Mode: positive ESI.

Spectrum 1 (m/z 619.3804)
strong (>30%): 97.102 [C7H13+] 107.086 [C8H11+] 125.096 [C8H13O+] 133.101 [C10H13+] 151.111 [C10H15O+] 189.112 [C9H17O4+] 227.127 [C12H19O4+] 245.138 [C12H21O5+]
medium (5-30%): 109.101 [C8H13+] 415.234 [C21H35O8+]
Interpretation: The ion is C30H55N2O11+. Another ion of the same compound would help confirm this. RT = 4.6 min

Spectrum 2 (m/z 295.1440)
strong (>30%): 188.070 [C11H10NO2+]
medium (5-30%): 160.076 [C10H10NO+] 189.074
weak (<5%): 108.081 [C7H10N+] 146.060 [C9H8NO+]
Interpretation: Ion C18H19N2O2+, likely [M+H]+ of C18H18N2O2; structure open. RT = 4.6 min

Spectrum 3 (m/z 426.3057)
strong (>30%): 171.138 [C10H19O2+]
medium (5-30%): 81.070 [C6H9+] 93.070 [C7H9+] 95.087 99.044 [C5H7O2+] 102.128 107.087 125.096 [C8H13O+] 133.065 [C9H9O+] 172.144
Interpretation: Ion C20H44NO8+, likely [M+NH4]+ of C20H40O8; structure open. Class: Fatty Acyls. RT = 4.6 min.
Ranked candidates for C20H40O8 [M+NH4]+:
CCCCCCCC(=O)OCCOCCOCCOCCOCCOCCO: 52%
other: 48%

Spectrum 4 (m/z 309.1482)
strong (>30%): 107.049 [C7H7O+] 133.065 [C9H9O+] 137.060 [C8H9O2+] 161.060 [C10H9O2+] 162.067 [C10H10O2+•] 235.075 [C16H11O2+] 309.148 [C20H21O3+ (precursor)]
medium (5-30%): 147.080 [C10H11O+] 185.096 [C13H13O+] 267.101 [C17H15O3+]
Interpretation: The ion is C20H21O3+. RT = 4.6 min

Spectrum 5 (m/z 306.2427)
strong (>30%): 219.174 [C15H23O+] 306.243 [C19H32NO2+ (precursor)]
medium (5-30%): 88.076 [C4H10NO+] 93.070 [C7H9+] 107.086 [C8H11+] 135.080 [C9H11O+] 147.117 [C11H15+] 153.091 [C9H13O2+] 220.178 289.216 [C19H29O2+]
Interpretation: The ion is C19H32NO2+. RT = 4.7 min

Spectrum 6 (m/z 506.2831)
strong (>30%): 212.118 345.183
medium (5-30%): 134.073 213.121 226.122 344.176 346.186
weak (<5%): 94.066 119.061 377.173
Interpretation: Not annotated. RT = 4.6 min

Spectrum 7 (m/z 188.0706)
strong (>30%): 160.076 [C10H10NO+] 188.070 [C11H10NO2+ (precursor)]
medium (5-30%): 91.055 [C7H7+] 132.081 [C9H10N+] 142.065 [C10H8N+] 146.060 [C9H8NO+] 161.079 170.060 [C11H8NO+]
weak (<5%): 118.065 147.063
Interpretation: The ion is C11H10NO2+. May be an in-source fragment of scan 2. RT = 4.5 min

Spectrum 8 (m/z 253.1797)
strong (>30%): 81.070 [C6H9+] 95.086 [C7H11+] 121.101 159.117 [C12H15+] 217.159 [C15H21O+] 235.169 [C15H23O2+]
medium (5-30%): 93.070 [C7H9+] 107.086 [C8H11+] 175.148 [C13H19+] 199.148 [C15H19+]
Interpretation: Ion C15H25O3+, likely [M+H]+ of C15H24O3; structure open. RT = 4.6 min.
Ranked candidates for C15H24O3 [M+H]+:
tricinonoic acid, C=C(C=CC(CCC(C)=O)C(C)C)CCC(=O)O: 15%
7-methylidene-10-oxo-4-propan-2-ylundec-5-enoic acid, C=C(C=CC(CCC(=O)O)C(C)C)CCC(C)=O: 8%
other: 77%

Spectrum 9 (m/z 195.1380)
strong (>30%): 95.086 [C7H11+] 109.101 [C8H13+] 111.081 [C7H11O+] 139.075 [C8H11O2+] 149.132 [C11H17+] 167.143 [C11H19O+] 195.141
medium (5-30%): 107.086 [C8H11+] 125.096 [C8H13O+] 151.148 [C11H19+]
Interpretation: Ion C12H19O2+, likely [M+H]+ of C12H18O2; structure open. RT = 4.7 min

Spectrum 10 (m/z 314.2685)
strong (>30%): 296.258 [C18H34NO2+]
medium (5-30%): 81.070 [C6H9+] 83.086 [C6H11+] 95.086 [C7H11+] 97.102 [C7H13+] 297.267 298.274 314.268 [C18H36NO3+ (precursor)]
weak (<5%): 109.101 [C8H13+] 271.226 [C16H31O3+]
Interpretation: The ion is C18H36NO3+. RT = 4.8 min

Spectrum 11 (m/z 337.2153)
strong (>30%): 281.153 [C19H21O2+]
medium (5-30%): 121.101 282.157 283.169 [C19H23O2+] 337.216 [C23H29O2+ (precursor)]
weak (<5%): 107.086 119.086 133.101 [C10H13+] 147.117 [C11H15+] 225.090 [C15H13O2+]
Interpretation: The ion is C23H29O2+. RT = 4.6 min

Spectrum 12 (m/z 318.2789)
strong (>30%): 100.112 [C6H14N+] 149.096 [C10H13O+] 219.174 [C15H23O+] 318.279 [C21H36NO+ (precursor)]
medium (5-30%): 81.070 [C6H9+] 83.086 [C6H11+] 95.086 [C7H11+] 133.102 [C10H13+] 220.178 299.277
Interpretation: The ion is C21H36NO+. RT = 4.7 min

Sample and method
Source given for the study: Bike
Acquired on: Q Exactive
Preparation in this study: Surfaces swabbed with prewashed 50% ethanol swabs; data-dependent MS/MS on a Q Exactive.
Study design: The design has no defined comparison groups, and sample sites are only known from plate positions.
Material: swab of bike, helmet or lock surface
Extract: 50% ethanol swab
Setting: bike and helmet surfaces
Project: Wide MS Course Human Habitat Group 1
